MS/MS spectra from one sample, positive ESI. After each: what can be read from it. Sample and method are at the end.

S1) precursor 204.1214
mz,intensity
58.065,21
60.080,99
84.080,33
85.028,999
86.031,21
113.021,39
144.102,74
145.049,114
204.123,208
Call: [M+H]+, C9H17NO4, CC(=O)OC(CC(=O)[O-])C[N+](C)(C)C, Acetylcarnitine [level 2] Lipid shorthand: CAR 2:0. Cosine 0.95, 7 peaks. It comes off at 0.8 min.
Peak assignments: m/z 58.065 C3H8N+ dimethyliminium; m/z 60.080 C3H10N+ protonated trimethylamine; m/z 84.080 C5H10N+; m/z 85.028 C4H5O2+ acylcarnitine marker; m/z 144.102 C7H14NO2+; m/z 145.049 C6H9O4+; m/z 204.123 C9H18NO4+ precursor

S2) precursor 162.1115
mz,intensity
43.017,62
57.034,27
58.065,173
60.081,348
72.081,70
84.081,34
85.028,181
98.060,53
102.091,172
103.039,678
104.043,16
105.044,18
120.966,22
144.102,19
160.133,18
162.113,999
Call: The ion is C7H16NO3+. Estimated probability 1.00. It comes off at 0.5 min.
Peak assignments: m/z 43.017 C2H3O+; m/z 58.065 C3H8N+; m/z 60.081 C3H10N+; m/z 72.081 C4H10N+; m/z 84.081 C5H10N+; m/z 85.028 C4H5O2+; m/z 98.060 C5H8NO+; m/z 102.091 C5H12NO+; m/z 103.039 C4H7O3+; m/z 162.113 C7H16NO3+ precursor

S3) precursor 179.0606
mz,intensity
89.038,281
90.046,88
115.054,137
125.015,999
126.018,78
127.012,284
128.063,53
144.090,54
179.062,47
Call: The ion is C11H12Cl+. Possibly formed in the source. Estimated probability 0.99. It comes off at 4.1 min.
Peak assignments: m/z 89.038 C7H5+; m/z 115.054 C9H7+; m/z 125.015 C7H6Cl+; m/z 179.062 C11H12Cl+ precursor

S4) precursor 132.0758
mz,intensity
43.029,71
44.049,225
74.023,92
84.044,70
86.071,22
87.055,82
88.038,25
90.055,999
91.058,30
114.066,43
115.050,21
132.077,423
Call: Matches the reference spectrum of Creatine. Formula C4H9N3O2, ion [M+H]+, structure CN(CC(=O)O)C(=N)N. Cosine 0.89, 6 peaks. It comes off at 0.4 min.
Peak assignments: m/z 44.049 C2H6N+; m/z 87.055 C3H7N2O+; m/z 90.055 C3H8NO2+; m/z 114.066 C4H8N3O+; m/z 115.050 C4H7N2O2+; m/z 132.077 C4H10N3O2+ precursor

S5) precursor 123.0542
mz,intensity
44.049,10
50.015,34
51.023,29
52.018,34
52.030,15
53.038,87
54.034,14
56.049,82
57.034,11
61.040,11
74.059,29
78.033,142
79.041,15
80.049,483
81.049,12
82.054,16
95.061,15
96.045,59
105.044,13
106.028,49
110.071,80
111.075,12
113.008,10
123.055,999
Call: [M+H]+ of C6H6N2O. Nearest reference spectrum Nicotinamide, c1cncc(C(N)=O)c1; the fit is partial, so an isomer is as likely. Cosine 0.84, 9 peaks. It comes off at 0.7 min.
Peak assignments: m/z 51.023 C4H3+; m/z 52.018 C3H2N+; m/z 53.038 C4H5+; m/z 78.033 C5H4N+; m/z 80.049 C5H6N+; m/z 96.045 C5H6NO+; m/z 105.044 C6H5N2+; m/z 106.028 C6H4NO+; m/z 123.055 C6H7N2O+ precursor

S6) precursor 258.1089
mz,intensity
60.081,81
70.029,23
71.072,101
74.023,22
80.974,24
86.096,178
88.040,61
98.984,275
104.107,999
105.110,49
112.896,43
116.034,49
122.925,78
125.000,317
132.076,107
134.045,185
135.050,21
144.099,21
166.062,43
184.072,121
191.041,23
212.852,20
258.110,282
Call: Formula C8H20NO6P, ion [M+H]+. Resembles Glycero-3-phosphocholine (C[N+](C)(C)CCOP(=O)([O-])OCC(O)CO) but not peak for peak; possibly an isomer. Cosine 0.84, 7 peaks. It comes off at 0.6 min.
Peak assignments: m/z 60.081 C3H10N+; m/z 86.096 C5H12N+; m/z 98.984 H4O4P+; m/z 104.107 C5H14NO+; m/z 125.000 C2H6O4P+; m/z 184.072 C5H15NO4P+; m/z 258.110 C8H21NO6P+ precursor

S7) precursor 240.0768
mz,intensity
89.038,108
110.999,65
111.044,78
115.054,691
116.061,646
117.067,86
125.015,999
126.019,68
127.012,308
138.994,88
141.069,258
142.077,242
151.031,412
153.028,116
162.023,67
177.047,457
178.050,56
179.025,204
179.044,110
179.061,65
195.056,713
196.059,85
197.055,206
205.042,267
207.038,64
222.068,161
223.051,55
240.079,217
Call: C12H15ClNO2+; most likely C12H14ClNO2 as [M+H]+. No structure assigned. Estimated probability 0.98. It comes off at 2.7 min.
Peak assignments: m/z 89.038 C7H5+; m/z 110.999 C6H4Cl+; m/z 111.044 C6H7O2+; m/z 115.054 C9H7+; m/z 116.061 C9H8+•; m/z 125.015 C7H6Cl+; m/z 138.994 C7H4ClO+; m/z 141.069 C11H9+; m/z 142.077 C11H10+•; m/z 151.031 C9H8Cl+; m/z 179.025 C10H8ClO+; m/z 179.061 C11H12Cl+; m/z 195.056 C11H12ClO+; m/z 205.042 C12H10ClO+; m/z 222.068 C12H13ClNO+; m/z 223.051 C12H12ClO2+; m/z 240.079 C12H15ClNO2+ precursor
Structure candidates for C12H14ClNO2 [M+H]+, most likely first: Hydroxynorketamine, NC1(c2ccccc2Cl)CCCC(O)C1=O 50%; 2-amino-2-(2-chlorophenyl)-5-hydroxycyclohexan-1-one, NC1(c2ccccc2Cl)CCC(O)CC1=O 3%; none of these 47%

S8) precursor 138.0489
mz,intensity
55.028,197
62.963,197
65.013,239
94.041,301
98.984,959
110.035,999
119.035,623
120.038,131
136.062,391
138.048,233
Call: No confident match or formula. It comes off at 1.4 min.

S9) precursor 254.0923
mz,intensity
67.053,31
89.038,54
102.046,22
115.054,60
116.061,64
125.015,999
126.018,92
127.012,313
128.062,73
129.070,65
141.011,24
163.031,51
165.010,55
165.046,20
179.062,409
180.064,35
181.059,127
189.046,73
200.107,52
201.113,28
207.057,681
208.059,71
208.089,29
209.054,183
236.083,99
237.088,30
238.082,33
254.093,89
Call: The ion is C13H17ClNO2+. Estimated probability 1.00. It comes off at 5.2 min.
Peak assignments: m/z 89.038 C7H5+; m/z 115.054 C9H7+; m/z 125.015 C7H6Cl+; m/z 129.070 C10H9+; m/z 163.031 C10H8Cl+; m/z 165.010 C9H6ClO+; m/z 179.062 C11H12Cl+; m/z 189.046 C12H10Cl+; m/z 200.107 C13H14NO+; m/z 207.057 C12H12ClO+; m/z 236.083 C13H15ClNO+; m/z 254.093 C13H17ClNO2+ precursor

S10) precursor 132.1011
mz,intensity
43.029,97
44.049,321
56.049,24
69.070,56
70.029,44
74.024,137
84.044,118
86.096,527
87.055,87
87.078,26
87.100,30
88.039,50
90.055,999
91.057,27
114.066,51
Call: C6H14NO2+; most likely C6H13NO2 as [M+H]+. No structure assigned. Estimated probability 0.94. It comes off at 1.1 min.
Peak assignments: m/z 44.049 C2H6N+; m/z 69.070 C5H9+; m/z 70.029 C3H4NO+; m/z 74.024 C2H4NO2+; m/z 84.044 C4H6NO+; m/z 86.096 C5H12N+; m/z 88.039 C3H6NO2+; m/z 90.055 C3H8NO2+
Structure candidates for C6H13NO2 [M+H]+, most likely first: 2-(propan-2-ylamino)propanoic acid, CC(C)NC(C)C(=O)O 5%; Leucine, CC(C)CC(N)C(=O)O 5%; none of these 90%

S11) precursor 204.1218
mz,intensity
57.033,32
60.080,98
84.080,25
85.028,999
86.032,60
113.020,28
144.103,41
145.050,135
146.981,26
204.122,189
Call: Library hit: Acetylcarnitine; C9H18NO4; [M]+; CC(=O)OC(CC(=O)O)C[N+](C)(C)C. In shorthand, CAR 2:0. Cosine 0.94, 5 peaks. It comes off at 0.7 min.
Peak assignments: m/z 60.080 C3H10N+ protonated trimethylamine; m/z 85.028 C4H5O2+ acylcarnitine marker; m/z 204.122 C9H18NO4+ precursor

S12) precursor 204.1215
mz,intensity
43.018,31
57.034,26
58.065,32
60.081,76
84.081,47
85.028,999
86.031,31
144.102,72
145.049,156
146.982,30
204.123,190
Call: Putatively Acetylcarnitine (C9H17NO4, [M+H]+): CC(=O)OC(CC(=O)[O-])C[N+](C)(C)C A positional isomer or stereoisomer could give the same spectrum. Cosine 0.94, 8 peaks. It comes off at 0.6 min.
Peak assignments: m/z 43.018 C2H3O+; m/z 57.034 C3H5O+; m/z 58.065 C3H8N+ dimethyliminium; m/z 60.081 C3H10N+ protonated trimethylamine; m/z 84.081 C5H10N+; m/z 85.028 C4H5O2+ acylcarnitine marker; m/z 144.102 C7H14NO2+; m/z 145.049 C6H9O4+; m/z 204.123 C9H18NO4+ precursor

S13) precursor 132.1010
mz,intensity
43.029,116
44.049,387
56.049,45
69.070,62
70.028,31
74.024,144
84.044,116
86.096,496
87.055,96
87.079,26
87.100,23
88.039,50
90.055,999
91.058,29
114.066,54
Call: C6H14NO2+; most likely C6H13NO2 as [M+H]+. No structure assigned. Estimated probability 0.94. It comes off at 1.0 min.
Peak assignments: m/z 44.049 C2H6N+; m/z 56.049 C3H6N+; m/z 69.070 C5H9+; m/z 74.024 C2H4NO2+; m/z 84.044 C4H6NO+; m/z 86.096 C5H12N+; m/z 88.039 C3H6NO2+; m/z 90.055 C3H8NO2+
Structure candidates for C6H13NO2 [M+H]+, most likely first: 2-(propan-2-ylamino)propanoic acid, CC(C)NC(C)C(=O)O 5%; Leucine, CC(C)CC(N)C(=O)O 5%; none of these 90%

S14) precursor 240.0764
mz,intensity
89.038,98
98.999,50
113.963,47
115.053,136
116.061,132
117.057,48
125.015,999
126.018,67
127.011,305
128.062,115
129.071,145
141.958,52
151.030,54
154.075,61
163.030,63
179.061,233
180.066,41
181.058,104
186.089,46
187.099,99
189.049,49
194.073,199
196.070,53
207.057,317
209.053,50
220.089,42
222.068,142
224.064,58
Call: C12H15ClNO2+; most likely C12H14ClNO2 as [M+H]+. No structure assigned. Estimated probability 0.95. It comes off at 5.3 min.
Peak assignments: m/z 89.038 C7H5+; m/z 98.999 C5H4Cl+; m/z 115.053 C9H7+; m/z 116.061 C9H8+•; m/z 125.015 C7H6Cl+; m/z 128.062 C10H8+•; m/z 151.030 C9H8Cl+; m/z 163.030 C10H8Cl+; m/z 179.061 C11H12Cl+; m/z 194.073 C11H13ClN+; m/z 222.068 C12H13ClNO+
Structure candidates for C12H14ClNO2 [M+H]+, most likely first: O=C1CCCCC1(NO)c1ccccc1Cl (in silico) 19%; none of these 81%

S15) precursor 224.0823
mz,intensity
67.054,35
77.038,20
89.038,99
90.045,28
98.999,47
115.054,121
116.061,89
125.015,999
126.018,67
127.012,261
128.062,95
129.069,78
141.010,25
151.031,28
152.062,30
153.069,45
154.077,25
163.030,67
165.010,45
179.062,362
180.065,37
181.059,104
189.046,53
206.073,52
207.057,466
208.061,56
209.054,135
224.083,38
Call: The ion is C12H15ClNO+. Estimated probability 1.00. It comes off at 4.0 min.
Peak assignments: m/z 89.038 C7H5+; m/z 98.999 C5H4Cl+; m/z 115.054 C9H7+; m/z 125.015 C7H6Cl+; m/z 129.069 C10H9+; m/z 163.030 C10H8Cl+; m/z 165.010 C9H6ClO+; m/z 179.062 C11H12Cl+; m/z 189.046 C12H10Cl+; m/z 206.073 C12H13ClN+; m/z 207.057 C12H12ClO+; m/z 224.083 C12H15ClNO+ precursor

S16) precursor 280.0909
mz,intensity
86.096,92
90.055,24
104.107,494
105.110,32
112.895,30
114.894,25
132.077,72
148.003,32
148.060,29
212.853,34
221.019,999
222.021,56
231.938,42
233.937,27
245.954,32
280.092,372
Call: C8H20NO6P, seen as [M+Na]+; assigned to Glycero-3-phosphocholine, C[N+](C)(C)CCOP(=O)([O-])OCC(O)CO. Estimated probability 0.95. It comes off at 0.5 min.
Peak assignments: m/z 86.096 C5H12N+; m/z 104.107 C5H14NO+ choline; m/z 221.019 C5H11NaO6P+ (piece *CCOP(=O)([O-])OCC(O)CO); m/z 280.092 C8H20NNaO6P+ precursor
Structure candidates for C8H20NO6P [M+Na]+, most likely first: Glycero-3-phosphocholine, C[N+](C)(C)CCOP(=O)([O-])OCC(O)CO 95%; none of these 5%

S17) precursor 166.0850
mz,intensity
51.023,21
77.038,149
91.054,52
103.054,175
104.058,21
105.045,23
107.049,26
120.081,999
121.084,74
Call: C9H11NO2, seen as [M+H]+; assigned to Phenylalanine, NC(Cc1ccccc1)C(=O)O. Estimated probability 0.94. It comes off at 1.6 min.
Peak assignments: m/z 77.038 C6H5+ phenyl; m/z 91.054 C7H7+ benzyl/tropylium; m/z 103.054 C8H7+; m/z 120.081 C8H10N+ phenylalanine immonium
Structure candidates for C9H11NO2 [M+H]+, most likely first: Phenylalanine, NC(Cc1ccccc1)C(=O)O 94%; none of these 6%

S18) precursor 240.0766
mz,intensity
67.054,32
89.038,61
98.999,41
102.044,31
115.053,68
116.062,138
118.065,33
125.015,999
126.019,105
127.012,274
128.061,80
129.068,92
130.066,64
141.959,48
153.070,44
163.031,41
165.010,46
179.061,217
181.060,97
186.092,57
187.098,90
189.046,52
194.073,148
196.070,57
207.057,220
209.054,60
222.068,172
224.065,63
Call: C12H15ClNO2+; most likely C12H14ClNO2 as [M+H]+. No structure assigned. Estimated probability 0.97. It comes off at 5.3 min.
Peak assignments: m/z 89.038 C7H5+; m/z 98.999 C5H4Cl+; m/z 115.053 C9H7+; m/z 116.062 C9H8+•; m/z 125.015 C7H6Cl+; m/z 153.070 C12H9+; m/z 163.031 C10H8Cl+; m/z 165.010 C9H6ClO+; m/z 179.061 C11H12Cl+; m/z 186.092 C12H12NO+; m/z 194.073 C11H13ClN+; m/z 222.068 C12H13ClNO+
Structure candidates for C12H14ClNO2 [M+H]+, most likely first: O=C1CCCCC1(NO)c1ccccc1Cl (in silico) 17%; 1-(2-chlorophenyl)-N-hydroxycyclopentane-1-carboxamide, O=C(NO)C1(c2ccccc2Cl)CCCC1 6%; Hydroxynorketamine, NC1(c2ccccc2Cl)CCCC(O)C1=O 5%; none of these 72%

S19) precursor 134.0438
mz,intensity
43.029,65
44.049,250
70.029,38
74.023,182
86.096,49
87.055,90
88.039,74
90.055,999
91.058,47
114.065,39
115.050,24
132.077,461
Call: C4H8NO4+; most likely C4H7NO4 as [M+H]+. No structure assigned. Likely class: Carboxylic acids and derivatives. Estimated probability 0.93. It comes off at 0.9 min.
Peak assignments: m/z 44.049 C2H6N+; m/z 74.023 C2H4NO2+; m/z 88.039 C3H6NO2+; m/z 90.055 C3H8NO2+
Structure candidates for C4H7NO4 [M+H]+, most likely first: 2-(carboxyamino)propanoic acid, CC(NC(=O)O)C(=O)O 13%; Aspartic acid, NC(CC(=O)O)C(=O)O 6%; 2-[carboxy(methyl)amino]acetic acid, CN(CC(=O)O)C(=O)O 4%; none of these 77%

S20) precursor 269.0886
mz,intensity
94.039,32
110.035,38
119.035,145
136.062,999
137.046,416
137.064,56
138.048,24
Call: No annotation. It comes off at 1.4 min.

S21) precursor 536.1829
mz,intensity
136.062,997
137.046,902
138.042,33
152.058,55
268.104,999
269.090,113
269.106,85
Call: Unknown. It comes off at 1.2 min.

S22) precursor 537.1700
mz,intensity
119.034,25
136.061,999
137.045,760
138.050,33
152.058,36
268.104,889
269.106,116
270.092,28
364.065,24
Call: No confident match or formula. It comes off at 1.3 min.

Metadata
Species: Mus musculus
Mass spectrometer: impact II
Preparation in this study: 10 mg tissue extracted with acetonitrile:methanol:water 2:2:1, dried, resuspended in acetonitrile-water 1:1; RP C18 UHPLC (BEH C18) on Bruker Impact II QTOF, positive mode.
Sample: method: reversed-phase C18, positive mode, Impact II QTOF
Dataset: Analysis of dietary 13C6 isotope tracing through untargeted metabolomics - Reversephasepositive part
